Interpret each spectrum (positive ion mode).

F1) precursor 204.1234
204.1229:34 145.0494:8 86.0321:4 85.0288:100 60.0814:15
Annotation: Level 2: Acetylcarnitine | C9H18NO4 | [M]+ | CC(=O)OC(CC(=O)O)C[N+](C)(C)C In shorthand, CAR 2:0. Class: Lipids and lipid-like molecules / Fatty Acyls. Retention time: 26 s.
Peaks: 204.1229 C9H18NO4+ (precursor); 145.0494 C6H9O4+ loss of C3H9N; 85.0288 C4H5O2+ acylcarnitine marker; 60.0814 C3H10N+ protonated trimethylamine

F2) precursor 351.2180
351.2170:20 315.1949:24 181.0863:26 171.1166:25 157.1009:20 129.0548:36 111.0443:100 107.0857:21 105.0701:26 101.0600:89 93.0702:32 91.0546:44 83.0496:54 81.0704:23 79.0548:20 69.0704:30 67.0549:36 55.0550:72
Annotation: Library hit: CCC=CCC(O)C=CC1C(O)CC2OC(=CCCCC(=O)O)CC21; C20H30O5; [M+H]+. (Hydroxy acids and derivatives). Retention time: 148 s.
Peaks: 351.2170 C20H31O5+ (precursor); 315.1949 C20H27O3+ loss of 2 H2O; 181.0863 C10H13O3+ loss of C10H18O2; 171.1166 C13H15+ loss of C7H16O5; 157.1009 C12H13+ loss of C8H18O5; 129.0548 C6H9O3+; 111.0443 C6H7O2+; 107.0857 C8H11+; 105.0701 C8H9+; 101.0600 C5H9O2+; 93.0702 C7H9+; 91.0546 C7H7+; 83.0496 C5H7O+; 81.0704 C6H9+; 79.0548 C6H7+; 69.0704 C5H9+; 67.0549 C5H7+; 55.0550 C4H7+

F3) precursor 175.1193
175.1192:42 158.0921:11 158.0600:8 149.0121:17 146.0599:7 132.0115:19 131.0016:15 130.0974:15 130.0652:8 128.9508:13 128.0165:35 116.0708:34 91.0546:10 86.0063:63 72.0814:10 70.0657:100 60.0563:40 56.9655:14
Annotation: Ion formula C6H15N4O2+; adduct and structure open. Class: Carboxylic acids and derivatives. Possibly formed in the source. (p = 1.00). Retention time: 59 s.
Peaks: 175.1192 C6H15N4O2+ (precursor); 158.0921 C6H12N3O2+ loss of NH3; 130.0974 C5H12N3O+ loss of CH3NO; 116.0708 C5H10NO2+ loss of CH5N3; 72.0814 C4H10N+ loss of C2H5N3O2; 70.0657 C4H8N+ loss of C2H7N3O2

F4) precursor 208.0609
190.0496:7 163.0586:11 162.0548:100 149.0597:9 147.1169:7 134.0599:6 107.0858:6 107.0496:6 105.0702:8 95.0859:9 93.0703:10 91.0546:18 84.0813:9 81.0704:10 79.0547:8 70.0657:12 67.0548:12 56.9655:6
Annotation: Ion C10H10NO4+, likely [M+H]+ of C10H9NO4; structure open. (p = 0.96). Retention time: 117 s.
Peaks: 190.0496 C10H8NO3+ loss of H2O; 162.0548 C9H8NO2+ loss of CH2O2; 149.0597 C9H9O2+ loss of CHNO2; 134.0599 C8H8NO+ loss of C2H2O3; 107.0496 C7H7O+ loss of C3H3NO3; 105.0702 C8H9+ loss of C2HNO4; 93.0703 C7H9+ loss of C3HNO4; 91.0546 C7H7+ loss of C3H3NO4; 79.0547 C6H7+ loss of C4H3NO4; 67.0548 C5H7+ loss of C5H3NO4
Candidates for C10H9NO4 [M+H]+, with the chance of each: 2-(6-hydroxy-2-oxo-1,3-dihydroindol-3-yl)acetic acid, O=C(O)CC1C(=O)Nc2cc(O)ccc21 (0.23); 2-(5-hydroxy-2-oxo-1,3-dihydroindol-3-yl)acetic acid, O=C(O)CC1C(=O)Nc2ccc(O)cc21 (in silico) (0.07); other (0.70)

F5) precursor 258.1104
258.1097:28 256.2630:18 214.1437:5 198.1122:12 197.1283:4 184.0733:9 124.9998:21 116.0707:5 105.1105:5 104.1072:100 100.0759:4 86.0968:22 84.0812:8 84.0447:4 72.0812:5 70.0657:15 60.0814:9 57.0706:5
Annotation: Formula C10H21NO4 ([M+K]+), rings plus double bonds: 1. No structure assigned. Retention time: 58 s.
Peaks: 258.1097 C10H21KNO4+ (precursor); 184.0733 C7H15KNO2+ loss of C3H6O2; 124.9998 C4H6KO2+ loss of C6H15NO2; 116.0707 C5H10NO2+ loss of C5H11KO2; 104.1072 C5H14NO+ loss of C5H7KO3; 86.0968 C5H12N+ loss of C5H9KO4; 84.0812 C5H10N+ loss of C5H11KO4; 84.0447 C4H6NO+ loss of C6H15KO3; 72.0812 C4H10N+ loss of C6H11KO4; 70.0657 C4H8N+ loss of C6H13KO4; 60.0814 C3H10N+ loss of C7H11KO4; 57.0706 C4H9+

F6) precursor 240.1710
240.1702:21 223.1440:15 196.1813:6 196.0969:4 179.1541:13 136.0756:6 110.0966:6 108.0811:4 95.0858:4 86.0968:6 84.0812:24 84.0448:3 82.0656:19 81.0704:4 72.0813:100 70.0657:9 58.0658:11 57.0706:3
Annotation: Ion formula C12H22N3O2+; adduct and structure open. (p = 0.96). Retention time: 34 s.
Peaks: 240.1702 C12H22N3O2+ (precursor); 223.1440 C12H19N2O2+ loss of NH3; 196.1813 C11H22N3+ loss of CO2; 179.1541 C11H19N2+ loss of CH3NO2; 136.0756 C8H10NO+ loss of C4H12N2O; 110.0966 C7H12N+ loss of C5H10N2O2; 86.0968 C5H12N+ loss of C7H10N2O2; 84.0812 C5H10N+ loss of C7H12N2O2; 82.0656 C5H8N+ loss of C7H14N2O2; 81.0704 C6H9+ loss of C6H13N3O2; 72.0813 C4H10N+ loss of C8H12N2O2; 70.0657 C4H8N+ loss of C8H14N2O2; 58.0658 C3H8N+ loss of C9H14N2O2

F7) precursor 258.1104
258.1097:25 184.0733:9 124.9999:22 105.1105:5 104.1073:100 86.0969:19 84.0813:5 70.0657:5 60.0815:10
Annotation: Unknown. Retention time: 37 s.

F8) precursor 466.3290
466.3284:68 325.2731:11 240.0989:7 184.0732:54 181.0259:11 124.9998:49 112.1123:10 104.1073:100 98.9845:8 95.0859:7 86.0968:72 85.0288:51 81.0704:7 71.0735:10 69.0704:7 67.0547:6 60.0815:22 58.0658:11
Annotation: [M+H]+ of LPC O-15:1, C23H48NO6P. (p = 0.94). Retention time: 176 s.
Peaks: 466.3284 C23H49NO6P+ (precursor); 325.2731 C20H37O3+ loss of C3H12NO3P; 184.0732 C5H15NO4P+; 181.0259 C5H10O5P+; 124.9998 C2H6O4P+; 112.1123 C7H14N+; 104.1073 C5H14NO+; 98.9845 H4O4P+; 95.0859 C7H11+; 86.0968 C5H12N+; 85.0288 C4H5O2+; 81.0704 C6H9+; 69.0704 C5H9+; 67.0547 C5H7+; 60.0815 C3H10N+; 58.0658 C3H8N+

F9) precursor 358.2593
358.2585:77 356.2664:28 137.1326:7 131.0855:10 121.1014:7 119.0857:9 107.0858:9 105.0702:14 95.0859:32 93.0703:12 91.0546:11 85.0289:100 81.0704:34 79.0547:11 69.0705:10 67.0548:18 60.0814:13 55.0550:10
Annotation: Lipid: CAR 12:1;O (C19H35NO5, [M+H]+). Only the carbons, unsaturation and extra oxygens of the chain are known. Retention time: 156 s.
Peaks: 358.2585 C19H36NO5+ (precursor); 137.1326 C10H17+; 131.0855 C10H11+; 121.1014 C9H13+; 119.0857 C9H11+; 107.0858 C8H11+; 105.0702 C8H9+; 95.0859 C7H11+; 93.0703 C7H9+; 91.0546 C7H7+; 85.0289 C4H5O2+; 81.0704 C6H9+; 79.0547 C6H7+; 69.0705 C5H9+; 67.0548 C5H7+; 60.0814 C3H10N+; 55.0550 C4H7+

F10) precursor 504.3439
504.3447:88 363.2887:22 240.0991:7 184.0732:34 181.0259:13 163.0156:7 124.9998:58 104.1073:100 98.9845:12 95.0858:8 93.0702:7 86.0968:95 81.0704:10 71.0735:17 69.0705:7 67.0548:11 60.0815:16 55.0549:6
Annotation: Ion C26H51NO6P+, likely [M+H]+ of C26H50NO6P; structure open. Class: Glycerophospholipids. (p = 0.91). Retention time: 176 s.
Peaks: 504.3447 C26H51NO6P+ (precursor); 363.2887 C23H39O3+ loss of C3H12NO3P; 240.0991 C8H19NO5P+; 184.0732 C5H15NO4P+; 181.0259 C5H10O5P+; 163.0156 C5H8O4P+; 124.9998 C2H6O4P+; 104.1073 C5H14NO+; 98.9845 H4O4P+; 95.0858 C7H11+; 93.0702 C7H9+; 86.0968 C5H12N+; 81.0704 C6H9+; 69.0705 C5H9+; 67.0548 C5H7+; 60.0815 C3H10N+; 55.0549 C4H7+

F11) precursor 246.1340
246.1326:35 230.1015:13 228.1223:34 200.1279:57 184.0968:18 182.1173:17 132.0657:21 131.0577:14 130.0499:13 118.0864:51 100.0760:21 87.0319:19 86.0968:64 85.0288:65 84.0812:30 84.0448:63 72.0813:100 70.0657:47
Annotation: [M+H]+ of CAR 4:1;O, C11H19NO5 (rule-based lipid annotation). Retention time: 32 s.
Peaks: 246.1326 C11H20NO5+ (precursor); 200.1279 C10H18NO3+ loss of CH2O2; 184.0968 C9H14NO3+ loss of C2H6O2; 182.1173 C10H16NO2+ loss of CH2O2 + H2O; 132.0657 C5H10NO3+ loss of C6H10O2; 130.0499 C5H8NO3+ loss of C6H12O2; 118.0864 C5H12NO2+ loss of C6H8O3; 100.0760 C5H10NO+ loss of C6H10O4; 86.0968 C5H12N+ loss of C6H8O5; 85.0288 C4H5O2+ loss of C7H15NO3; 84.0812 C5H10N+ loss of C6H10O5; 84.0448 C4H6NO+ loss of C7H14O4; 72.0813 C4H10N+ loss of C7H10O5; 70.0657 C4H8N+ loss of C7H12O5

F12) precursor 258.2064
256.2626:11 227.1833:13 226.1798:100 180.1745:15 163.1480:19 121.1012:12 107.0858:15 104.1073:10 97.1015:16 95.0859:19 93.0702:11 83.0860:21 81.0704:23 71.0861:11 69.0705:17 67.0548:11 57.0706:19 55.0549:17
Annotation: Ion C14H28NO3+, likely [M+H]+ of C14H27NO3; structure open. (p = 0.96). Retention time: 166 s.
Peaks: 226.1798 C13H24NO2+ loss of CH4O; 180.1745 C12H22N+ loss of C2H6O3; 163.1480 C12H19+ loss of C2H9NO3; 121.1012 C9H13+ loss of C5H15NO3; 107.0858 C8H11+ loss of C6H17NO3; 104.1073 C5H14NO+ loss of C9H14O2; 97.1015 C7H13+ loss of C7H15NO3; 95.0859 C7H11+ loss of C7H17NO3; 93.0702 C7H9+ loss of C7H19NO3; 83.0860 C6H11+ loss of C8H17NO3; 81.0704 C6H9+ loss of C8H19NO3; 71.0861 C5H11+ loss of C9H17NO3; 69.0705 C5H9+ loss of C9H19NO3; 67.0548 C5H7+ loss of C9H21NO3; 57.0706 C4H9+; 55.0549 C4H7+

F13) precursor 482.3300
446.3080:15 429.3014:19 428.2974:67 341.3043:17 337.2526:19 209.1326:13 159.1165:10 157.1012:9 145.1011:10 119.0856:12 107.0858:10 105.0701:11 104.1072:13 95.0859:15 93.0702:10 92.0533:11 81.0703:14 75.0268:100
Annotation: Ion formula C27H48NO4S+; adduct and structure open. Class: Steroids and steroid derivatives. (p = 1.00). Retention time: 165 s.
Peaks: 446.3080 C27H44NO2S+ loss of 2 H2O; 341.3043 C21H41O3+ loss of C6H7NOS; 337.2526 C24H33O+ loss of C3H15NO3S; 209.1326 C16H17+; 159.1165 C12H15+; 157.1012 C12H13+; 145.1011 C11H13+; 119.0856 C9H11+; 107.0858 C8H11+; 105.0701 C8H9+; 104.1072 C5H14NO+; 95.0859 C7H11+; 93.0702 C7H9+; 92.0533 C3H10NS+; 81.0703 C6H9+; 75.0268 C3H7S+

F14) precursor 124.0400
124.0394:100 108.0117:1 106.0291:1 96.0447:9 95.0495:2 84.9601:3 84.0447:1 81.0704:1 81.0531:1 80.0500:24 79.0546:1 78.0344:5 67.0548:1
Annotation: [M+H]+, C6H5NO2, O=C(O)c1cccnc1, nicotinic acid [level 2] Alternative with the same formula: Isonicotinic acid (O=C(O)c1ccncc1). (Pyridines and derivatives). Retention time: 150 s.
Peaks: 124.0394 C6H6NO2+ (precursor); 96.0447 C5H6NO+ loss of CO; 80.0500 C5H6N+ loss of CO2; 78.0344 C5H4N+ loss of CH2O2

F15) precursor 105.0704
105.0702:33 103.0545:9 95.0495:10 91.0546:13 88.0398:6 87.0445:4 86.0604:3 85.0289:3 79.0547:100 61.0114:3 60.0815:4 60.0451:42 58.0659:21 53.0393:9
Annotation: Ion formula C8H9+; adduct and structure open. Possibly formed in the source. (p = 0.92). Retention time: 10 s.
Peaks: 105.0702 C8H9+ (precursor); 91.0546 C7H7+ loss of CH2; 79.0547 C6H7+ loss of C2H2; 53.0393 C4H5+ loss of C4H4

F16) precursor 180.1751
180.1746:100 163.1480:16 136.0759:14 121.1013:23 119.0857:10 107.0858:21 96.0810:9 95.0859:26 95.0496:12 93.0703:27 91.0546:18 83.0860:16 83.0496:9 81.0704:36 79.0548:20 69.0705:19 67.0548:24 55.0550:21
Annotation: Ion formula C12H22N+; adduct and structure open. (p = 0.99). Retention time: 157 s.
Peaks: 180.1746 C12H22N+ (precursor); 163.1480 C12H19+ loss of NH3; 121.1013 C9H13+ loss of C3H9N; 107.0858 C8H11+ loss of C4H11N; 96.0810 C6H10N+ loss of C6H12; 95.0859 C7H11+ loss of C5H11N; 93.0703 C7H9+ loss of C5H13N; 91.0546 C7H7+ loss of C5H15N; 83.0860 C6H11+ loss of C6H11N; 81.0704 C6H9+ loss of C6H13N; 79.0548 C6H7+ loss of C6H15N; 69.0705 C5H9+ loss of C7H13N; 67.0548 C5H7+ loss of C7H15N; 55.0550 C4H7+ loss of C8H15N

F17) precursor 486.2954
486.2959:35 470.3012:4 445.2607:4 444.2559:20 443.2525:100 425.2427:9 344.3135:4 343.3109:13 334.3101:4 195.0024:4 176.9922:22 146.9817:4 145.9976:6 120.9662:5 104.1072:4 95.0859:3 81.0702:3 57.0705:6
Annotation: Ion formula C23H46NNaO6P+; adduct and structure open. (p = 0.95). Retention time: 180 s.
Peaks: 486.2959 C23H46NNaO6P+ (precursor); 443.2525 C21H41NaO6P+ loss of C2H5N; 425.2427 C21H39NaO5P+ loss of C2H7NO; 176.9922 C3H7NaO5P+; 145.9976 C2H6NNaO3P+; 104.1072 C5H14NO+; 57.0705 C4H9+

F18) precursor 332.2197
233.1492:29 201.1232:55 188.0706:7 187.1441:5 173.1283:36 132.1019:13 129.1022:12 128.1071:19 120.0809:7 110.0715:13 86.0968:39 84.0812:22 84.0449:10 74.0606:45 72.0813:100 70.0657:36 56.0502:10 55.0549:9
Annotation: Ion C15H30N3O5+, likely [M+H]+ of C15H29N3O5; structure open. Class: Polypeptides. (p = 0.99). Retention time: 135 s.
Peaks: 233.1492 C10H21N2O4+ loss of C5H9NO; 201.1232 C9H17N2O3+ loss of C6H13NO2; 187.1441 C9H19N2O2+ loss of C6H11NO3; 173.1283 C8H17N2O2+ loss of C7H13NO3; 132.1019 C6H14NO2+; 129.1022 C6H13N2O+; 128.1071 C7H14NO+; 120.0809 C8H10N+; 110.0715 C5H8N3+; 86.0968 C5H12N+; 84.0812 C5H10N+; 84.0449 C4H6NO+; 74.0606 C3H8NO+; 72.0813 C4H10N+; 70.0657 C4H8N+; 56.0502 C3H6N+; 55.0549 C4H7+
Candidates for C15H29N3O5 [M+H]+, with the chance of each: Val-Thr-Leu, CC(C)CC(NC(=O)C(NC(=O)C(N)C(C)C)C(C)O)C(=O)O (0.13); Val-Thr-Ile, CCC(C)C(NC(=O)C(NC(=O)C(N)C(C)C)C(C)O)C(=O)O (0.05); other (0.82)

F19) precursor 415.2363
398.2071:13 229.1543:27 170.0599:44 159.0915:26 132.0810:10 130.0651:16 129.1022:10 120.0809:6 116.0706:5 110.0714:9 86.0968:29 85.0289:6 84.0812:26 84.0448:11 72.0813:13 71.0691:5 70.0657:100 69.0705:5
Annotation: Ion C22H31N4O4+, likely [M+H]+ of C22H30N4O4; structure open. (p = 0.96). Retention time: 146 s.
Peaks: 398.2071 C22H28N3O4+ loss of NH3; 229.1543 C11H21N2O3+ loss of C11H10N2O; 170.0599 C11H8NO+; 159.0915 C10H11N2+; 132.0810 C9H10N+; 130.0651 C9H8N+; 129.1022 C6H13N2O+; 120.0809 C8H10N+; 116.0706 C5H10NO2+; 110.0714 C5H8N3+; 86.0968 C5H12N+; 85.0289 C4H5O2+; 84.0812 C5H10N+; 84.0448 C4H6NO+; 72.0813 C4H10N+; 70.0657 C4H8N+; 69.0705 C5H9+
Candidates for C22H30N4O4 [M+H]+, with the chance of each: CCC(C)C(NC(=O)C1CCCN1C(=O)C(N)Cc1c[nH]c2ccccc12)C(=O)O (0.49); CC(C)CC(NC(=O)C1CCCN1C(=O)C(N)Cc1c[nH]c2ccccc12)C(=O)O (0.05); other (0.46)

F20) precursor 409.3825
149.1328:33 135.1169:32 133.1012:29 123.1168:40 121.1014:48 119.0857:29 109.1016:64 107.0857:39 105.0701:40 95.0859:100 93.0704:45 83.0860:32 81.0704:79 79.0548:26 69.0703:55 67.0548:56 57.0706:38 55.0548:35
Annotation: Ion formula C30H49+; adduct and structure open. (p = 1.00). Retention time: 10 s.
Peaks: 149.1328 C11H17+; 135.1169 C10H15+; 133.1012 C10H13+; 123.1168 C9H15+; 121.1014 C9H13+; 119.0857 C9H11+; 109.1016 C8H13+; 107.0857 C8H11+; 105.0701 C8H9+; 95.0859 C7H11+; 93.0704 C7H9+; 83.0860 C6H11+; 81.0704 C6H9+; 79.0548 C6H7+; 69.0703 C5H9+; 67.0548 C5H7+; 57.0706 C4H9+; 55.0548 C4H7+

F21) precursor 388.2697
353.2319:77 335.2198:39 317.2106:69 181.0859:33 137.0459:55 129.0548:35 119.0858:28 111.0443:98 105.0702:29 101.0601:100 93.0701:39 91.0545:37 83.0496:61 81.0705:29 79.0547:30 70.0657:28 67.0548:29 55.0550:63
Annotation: Ion formula C20H38NO6+; adduct and structure open. Class: Fatty Acyls. (p = 1.00). Retention time: 151 s.
Peaks: 353.2319 C20H33O5+ loss of H2O + NH3; 317.2106 C20H29O3+ loss of H9NO3; 181.0859 C10H13O3+; 129.0548 C6H9O3+; 119.0858 C9H11+; 111.0443 C6H7O2+; 105.0702 C8H9+; 101.0601 C5H9O2+; 93.0701 C7H9+; 91.0545 C7H7+; 83.0496 C5H7O+; 81.0705 C6H9+; 79.0547 C6H7+; 67.0548 C5H7+; 55.0550 C4H7+

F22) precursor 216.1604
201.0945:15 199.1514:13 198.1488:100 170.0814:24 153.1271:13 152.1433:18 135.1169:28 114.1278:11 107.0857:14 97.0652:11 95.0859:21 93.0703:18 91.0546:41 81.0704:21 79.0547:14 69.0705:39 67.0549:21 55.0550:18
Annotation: Ion formula C11H22NO3+; adduct and structure open. (p = 0.92). Retention time: 149 s.
Peaks: 198.1488 C11H20NO2+ loss of H2O; 153.1271 C10H17O+ loss of CH5NO2; 152.1433 C10H18N+ loss of CH2O2 + H2O; 135.1169 C10H15+ loss of CH7NO3; 114.1278 C7H16N+ loss of C4H6O3; 107.0857 C8H11+ loss of C3H11NO3; 97.0652 C6H9O+ loss of C5H13NO2; 95.0859 C7H11+ loss of C4H11NO3; 93.0703 C7H9+ loss of C4H13NO3; 91.0546 C7H7+ loss of C4H15NO3; 81.0704 C6H9+ loss of C5H13NO3; 79.0547 C6H7+ loss of C5H15NO3; 69.0705 C5H9+ loss of C6H13NO3; 67.0549 C5H7+ loss of C6H15NO3; 55.0550 C4H7+ loss of C7H15NO3

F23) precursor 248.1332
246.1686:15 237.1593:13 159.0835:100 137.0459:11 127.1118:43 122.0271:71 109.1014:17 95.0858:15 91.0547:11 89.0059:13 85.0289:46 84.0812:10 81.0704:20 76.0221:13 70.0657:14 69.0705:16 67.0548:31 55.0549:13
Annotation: Ion C11H22NO3S+, likely [M+H]+ of C11H21NO3S; structure open. Class: Carboxylic acids and derivatives. (p = 0.94). Retention time: 144 s.
Peaks: 159.0835 C8H15OS+ loss of C3H7NO2; 127.1118 C8H15O+ loss of C3H7NO2S; 122.0271 C3H8NO2S+ loss of C8H14O; 109.1014 C8H13+ loss of C3H9NO3S; 95.0858 C7H11+ loss of C4H11NO3S; 91.0547 C7H7+ loss of C4H15NO3S; 89.0059 C3H5OS+ loss of C8H17NO2; 85.0289 C4H5O2+ loss of C7H17NOS; 84.0812 C5H10N+ loss of C6H12O3S; 81.0704 C6H9+ loss of C5H13NO3S; 76.0221 C2H6NS+ loss of C9H16O3; 70.0657 C4H8N+ loss of C7H14O3S; 69.0705 C5H9+ loss of C6H13NO3S; 67.0548 C5H7+ loss of C6H15NO3S; 55.0549 C4H7+ loss of C7H15NO3S
Candidates for C11H21NO3S [M+H]+, with the chance of each: CCCCCC(=O)CCSCC(N)C(=O)O (in silico) (0.16); other (0.84)

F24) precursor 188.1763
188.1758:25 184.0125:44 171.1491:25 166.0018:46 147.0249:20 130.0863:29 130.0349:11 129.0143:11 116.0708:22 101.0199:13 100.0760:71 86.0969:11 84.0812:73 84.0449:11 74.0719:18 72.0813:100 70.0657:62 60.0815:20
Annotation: Ion C9H22N3O+, likely [M+H]+ of C9H21N3O; structure open. (p = 0.92). Retention time: 18 s.
Peaks: 188.1758 C9H22N3O+ (precursor); 171.1491 C9H19N2O+ loss of NH3; 100.0760 C5H10NO+ loss of C4H12N2; 86.0969 C5H12N+ loss of C4H10N2O; 84.0812 C5H10N+ loss of C4H12N2O; 84.0449 C4H6NO+ loss of C5H16N2; 72.0813 C4H10N+ loss of C5H12N2O; 70.0657 C4H8N+ loss of C5H14N2O; 60.0815 C3H10N+ loss of C6H12N2O
Candidates for C9H21N3O [M+H]+, with the chance of each: N1-Acetylspermidine, CC(=O)NCCCNCCCCN (0.19); other (0.81)

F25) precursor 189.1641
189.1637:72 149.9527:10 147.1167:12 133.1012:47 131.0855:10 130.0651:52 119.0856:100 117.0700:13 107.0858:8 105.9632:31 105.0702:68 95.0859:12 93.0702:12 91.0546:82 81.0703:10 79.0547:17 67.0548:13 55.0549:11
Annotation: Ion formula C14H21+; adduct and structure open. (p = 0.91). Retention time: 153 s.
Peaks: 189.1637 C14H21+ (precursor); 147.1167 C11H15+ loss of C3H6; 133.1012 C10H13+ loss of C4H8; 131.0855 C10H11+ loss of C4H10; 119.0856 C9H11+ loss of C5H10; 117.0700 C9H9+ loss of C5H12; 107.0858 C8H11+ loss of C6H10; 105.0702 C8H9+ loss of C6H12; 95.0859 C7H11+ loss of C7H10; 93.0702 C7H9+ loss of C7H12; 91.0546 C7H7+ loss of C7H14; 81.0703 C6H9+ loss of C8H12; 79.0547 C6H7+ loss of C8H14; 67.0548 C5H7+ loss of C9H14; 55.0549 C4H7+ loss of C10H14

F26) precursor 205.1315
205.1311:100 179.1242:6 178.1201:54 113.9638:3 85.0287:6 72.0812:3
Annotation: Ion formula C10H18N2NaO+; adduct and structure open. (p = 0.94). Retention time: 152 s.
Peaks: 205.1311 C10H18N2NaO+ (precursor); 178.1201 C9H17NNaO+ loss of HCN; 72.0812 C4H10N+ loss of C6H8NNaO

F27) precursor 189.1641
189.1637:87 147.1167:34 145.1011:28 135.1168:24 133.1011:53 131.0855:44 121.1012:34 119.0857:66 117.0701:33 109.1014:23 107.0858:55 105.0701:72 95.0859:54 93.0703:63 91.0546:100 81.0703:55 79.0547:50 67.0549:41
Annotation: Formula only (level 4): ion C14H21+; adduct uncertain. Retention time: 8 s.
Peaks: 189.1637 C14H21+ (precursor); 147.1167 C11H15+ loss of C3H6; 145.1011 C11H13+ loss of C3H8; 135.1168 C10H15+ loss of C4H6; 133.1011 C10H13+ loss of C4H8; 131.0855 C10H11+ loss of C4H10; 121.1012 C9H13+ loss of C5H8; 119.0857 C9H11+ loss of C5H10; 117.0701 C9H9+ loss of C5H12; 109.1014 C8H13+ loss of C6H8; 107.0858 C8H11+ loss of C6H10; 105.0701 C8H9+ loss of C6H12; 95.0859 C7H11+ loss of C7H10; 93.0703 C7H9+ loss of C7H12; 91.0546 C7H7+ loss of C7H14; 81.0703 C6H9+ loss of C8H12; 79.0547 C6H7+ loss of C8H14; 67.0549 C5H7+ loss of C9H14

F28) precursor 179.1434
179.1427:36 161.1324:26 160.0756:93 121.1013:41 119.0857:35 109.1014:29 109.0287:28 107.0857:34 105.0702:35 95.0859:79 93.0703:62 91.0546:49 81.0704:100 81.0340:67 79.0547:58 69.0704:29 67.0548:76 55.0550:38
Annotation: Ion formula C12H19O+; adduct and structure open. (p = 1.00). Retention time: 7 s.
Peaks: 179.1427 C12H19O+ (precursor); 161.1324 C12H17+ loss of H2O; 121.1013 C9H13+ loss of C3H6O; 119.0857 C9H11+ loss of C3H8O; 109.1014 C8H13+ loss of C4H6O; 107.0857 C8H11+ loss of C4H8O; 105.0702 C8H9+ loss of C4H10O; 95.0859 C7H11+ loss of C5H8O; 93.0703 C7H9+ loss of C5H10O; 91.0546 C7H7+ loss of C5H12O; 81.0704 C6H9+ loss of C6H10O; 81.0340 C5H5O+ loss of C7H14; 79.0547 C6H7+ loss of C6H12O; 69.0704 C5H9+ loss of C7H10O; 67.0548 C5H7+ loss of C7H12O; 55.0550 C4H7+ loss of C8H12O

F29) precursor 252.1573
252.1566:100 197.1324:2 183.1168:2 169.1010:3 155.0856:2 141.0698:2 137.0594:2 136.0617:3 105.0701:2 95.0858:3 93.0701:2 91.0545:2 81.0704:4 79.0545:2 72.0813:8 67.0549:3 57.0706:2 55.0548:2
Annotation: Ion formula C12H23NNaO3+; adduct and structure open. This ion alone may not settle the call. (p = 0.95). Retention time: 152 s.
Peaks: 252.1566 C12H23NNaO3+ (precursor); 137.0594 C8H9O2+ loss of C4H14NNaO; 105.0701 C8H9+ loss of C4H14NNaO3; 95.0858 C7H11+ loss of C5H12NNaO3; 93.0701 C7H9+ loss of C5H14NNaO3; 91.0545 C7H7+ loss of C5H16NNaO3; 81.0704 C6H9+ loss of C6H14NNaO3; 79.0545 C6H7+ loss of C6H16NNaO3; 72.0813 C4H10N+ loss of C8H13NaO3; 67.0549 C5H7+ loss of C7H16NNaO3; 57.0706 C4H9+ loss of C8H14NNaO3; 55.0548 C4H7+ loss of C8H16NNaO3

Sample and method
Species: Mus musculus
Instrument: Q Exactive Plus
Preparation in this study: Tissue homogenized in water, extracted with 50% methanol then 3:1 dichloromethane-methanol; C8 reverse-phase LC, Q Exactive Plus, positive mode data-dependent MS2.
Intestine segment position: C
Material: large intestine tissue
Time: 10 days of treatment
Treatment: benznidazole
Health: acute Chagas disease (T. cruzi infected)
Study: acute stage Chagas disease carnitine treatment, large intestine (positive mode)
